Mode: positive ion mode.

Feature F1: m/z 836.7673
strong (>30%): 836.768 [C52H102NO6+ precursor] 563.502 [C36H67O4+] 537.487 [C34H65O4+]
medium (5-30%): 577.517 [C37H69O4+] 549.485 [C35H65O4+] 551.505 [C35H67O4+] 591.534 [C38H71O4+] 565.518 [C36H69O4+]
weak (<5%): 562.487 538.488
What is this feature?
Lipid: TG 49:1 (C52H98O6, [M+NH4]+). Retention 11.9 min.

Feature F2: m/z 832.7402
strong (>30%): 832.736 [C52H98NO6+ precursor]
medium (5-30%): 575.503 [C37H67O4+] 535.471 [C34H63O4+] 561.489 [C36H65O4+] 573.488 [C37H65O4+]
weak (<5%): 547.471 [C35H63O4+] 533.456 [C34H61O4+] 559.472 [C36H63O4+] 815.705 [C52H95O6+ (loss of NH3)] 587.505 [C38H67O4+]
What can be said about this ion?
[M+NH4]+ of TG 49:3, C52H94O6 (rule-based lipid annotation). Sum composition; the individual chains are not resolved. Retention 14.4 min.

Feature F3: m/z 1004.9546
strong (>30%): 1004.956 [C64H126NO6+ precursor] 705.674 [C46H89O4+]
medium (5-30%): 703.657 [C46H87O4+] 605.549 [C39H73O4+] 731.687 [C48H91O4+] 577.517 [C37H69O4+]
weak (<5%): 717.675 [C47H89O4+] 591.530 [C38H71O4+] 675.621 633.576 [C41H77O4+]
Best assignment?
Level 3: TG 61:1 | C64H122O6 | [M+NH4]+. Only the total of carbons and double bonds is known. Retention 11.9 min.

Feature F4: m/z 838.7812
strong (>30%): 838.781 [C52H104NO6+ precursor] 565.519 [C36H69O4+]
medium (5-30%): 551.503 [C35H67O4+] 537.487 [C34H65O4+] 579.532 [C37H71O4+]
weak (<5%): 564.508 593.549 [C38H73O4+] 538.491 539.494 578.523
What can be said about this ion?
triacylglycerol; TG 49:0; C52H100O6; [M+NH4]+. Retention 11.9 min.

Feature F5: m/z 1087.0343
strong (>30%): 1087.033 [C70H136NO6+ precursor] 787.751 [C52H99O4+]
medium (5-30%): 603.534 [C39H71O4+]
weak (<5%): 813.769 [C54H101O4+] 789.767 [C52H101O4+] 577.517 759.720 [C50H95O4+] 785.733 [C52H97O4+] 631.564 [C41H75O4+] 687.629
What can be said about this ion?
C70H136NO6+; most likely C70H132O6 as [M+NH4]+. No structure assigned. Likely class: Glycerolipids. Retention 12.6 min.

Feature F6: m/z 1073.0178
strong (>30%): 1073.018 [C69H134NO6+ precursor] 773.736 [C51H97O4+]
medium (5-30%): 603.534 [C39H71O4+]
weak (<5%): 799.751 [C53H99O4+] 775.751 [C51H99O4+] 577.519 575.503 771.721 [C51H95O4+] 687.628 [C45H83O4+] 801.767
What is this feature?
Ion formula probably C69H134NO6+. Retention 12.4 min.

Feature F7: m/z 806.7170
strong (>30%): 806.720 [C50H96NO6+ precursor]
medium (5-30%): 547.471 [C35H63O4+] 509.457 [C32H61O4+] 549.482 561.488 [C36H65O4+] 535.472 [C34H63O4+] 533.465 507.435 575.497
weak (<5%): 535.520
Annotation?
The ion is best explained as C50H96NO6+. Retention 11.9 min.

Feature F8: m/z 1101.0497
strong (>30%): 1101.049 [C71H138NO6+ precursor] 801.766 [C53H101O4+]
medium (5-30%): 603.533 803.783 [C53H103O4+] 575.503
weak (<5%): 827.784 [C55H103O4+] 829.794 [C55H105O4+] 799.756 [C53H99O4+] 773.731 1084.018
Identity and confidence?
Ion formula probably C71H138NO6+. Retention 13.0 min.

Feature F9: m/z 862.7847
strong (>30%): 862.781 [C54H104NO6+ precursor] 563.500 [C36H67O4+]
medium (5-30%): 589.516 [C38H69O4+] 575.500 [C37H67O4+] 603.532 [C39H71O4+] 577.518 [C37H69O4+] 565.515 [C36H69O4+] 591.532 [C38H71O4+]
weak (<5%): 845.740 561.485 [C36H65O4+]
Annotation?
[M+NH4]+ of TG 51:2, C54H100O6 (rule-based lipid annotation). Retention 11.8 min.

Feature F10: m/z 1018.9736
strong (>30%): 1018.968 [C65H128NO6+ precursor] 719.688 [C47H91O4+]
medium (5-30%): 717.673 [C47H89O4+] 605.548 [C39H73O4+] 745.704 [C49H93O4+] 577.517 [C37H69O4+] 633.579 [C41H77O4+] 689.641 [C45H85O4+]
weak (<5%): 661.606 549.484
Annotation?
[M+NH4]+ of TG 62:1, C65H124O6 (rule-based lipid annotation). Retention 12.0 min.

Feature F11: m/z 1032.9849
strong (>30%): 1032.986 [C66H130NO6+ precursor]
medium (5-30%): 733.704 [C48H93O4+] 759.721 [C50H95O4+] 577.516 [C37H69O4+]
weak (<5%): 605.548 [C39H73O4+] 731.681 549.490 787.745 761.736 [C50H97O4+] 703.658 [C46H87O4+]
What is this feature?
Ion formula probably C66H130NO6+. Retention 12.3 min.

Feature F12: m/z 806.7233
strong (>30%): 806.719 [C50H96NO6+ precursor]
medium (5-30%): 547.471 [C35H63O4+] 509.454 [C32H61O4+] 549.487 [C35H65O4+] 561.488 [C36H65O4+] 507.439 [C32H59O4+] 535.476 [C34H63O4+] 533.456 [C34H61O4+] 521.456 [C33H61O4+]
weak (<5%): 575.502 [C37H67O4+]
Best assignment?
Lipid: TG 47:2 (C50H92O6, [M+NH4]+). Retention 15.8 min.

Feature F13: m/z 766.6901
strong (>30%): 766.686 [C47H92NO6+ precursor] 493.425 [C31H57O4+]
medium (5-30%): 549.482 521.456 [C33H61O4+] 467.406 [C29H55O4+] 577.516 [C37H69O4+] 495.436 523.472 [C33H63O4+] 467.379
weak (<5%): 551.504 [C35H67O4+]
Annotation?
Lipid: TG 44:1 (C47H88O6, [M+NH4]+). Retention 11.8 min.

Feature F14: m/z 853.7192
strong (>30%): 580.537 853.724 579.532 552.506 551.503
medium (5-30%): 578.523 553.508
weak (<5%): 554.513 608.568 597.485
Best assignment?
Not annotated. Retention 13.8 min.

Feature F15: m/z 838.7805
strong (>30%): 838.783 [C52H104NO6+ precursor] 565.518 [C36H69O4+] 551.503 [C35H67O4+]
medium (5-30%): 537.487 [C34H65O4+] 579.532 [C37H71O4+]
weak (<5%): 593.549 [C38H73O4+]
Which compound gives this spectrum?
Level 3: TG 49:0 | C52H100O6 | [M+NH4]+. Retention 15.4 min.

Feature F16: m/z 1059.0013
strong (>30%): 1059.000 [C68H132NO6+ precursor] 759.719 [C50H95O4+]
medium (5-30%): 603.531 [C39H71O4+]
weak (<5%): 785.740 [C52H97O4+] 761.737 [C50H97O4+] 631.562 577.515 575.507 787.760 731.687
Annotation?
Ion formula probably C68H132NO6+. Retention 12.2 min.

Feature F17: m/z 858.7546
strong (>30%): 858.754 [C54H100NO6+ precursor]
medium (5-30%): 561.488 [C36H65O4+] 601.519 [C39H69O4+] 599.501 [C39H67O4+] 573.494 [C37H65O4+] 841.727 [C54H97O6+ (loss of NH3)]
weak (<5%): 587.506 [C38H67O4+] 559.471 [C36H63O4+] 575.509 [C37H67O4+] 563.498 [C36H67O4+]
What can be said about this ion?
triacylglycerol; TG 51:4; C54H96O6; [M+NH4]+. Retention 12.0 min.

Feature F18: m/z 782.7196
strong (>30%): 782.720 [C48H96NO6+ precursor] 509.455 [C32H61O4+] 523.471 [C33H63O4+] 537.486 [C34H65O4+]
weak (<5%): 495.440 [C31H59O4+] 551.503 [C35H67O4+] 565.518 [C36H69O4+]
Identity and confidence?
triacylglycerol; TG 45:0; C48H92O6; [M+NH4]+. Retention 15.2 min.

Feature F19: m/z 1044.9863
strong (>30%): 1044.987 [C67H130NO6+ precursor] 745.706 [C49H93O4+]
medium (5-30%): 603.535 [C39H71O4+] 747.723 [C49H95O4+] 575.504 [C37H67O4+] 771.721 [C51H95O4+]
weak (<5%): 631.566 [C41H75O4+] 773.739 [C51H97O4+] 717.675 [C47H89O4+] 743.690 [C49H91O4+]
What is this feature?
Ion formula probably C67H130NO6+. Retention 12.1 min.

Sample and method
Organism or sample type: Homo sapiens
Treatment: vehicle control (untreated)
Material: white adipose tissue
Method: positive ion mode
Dataset: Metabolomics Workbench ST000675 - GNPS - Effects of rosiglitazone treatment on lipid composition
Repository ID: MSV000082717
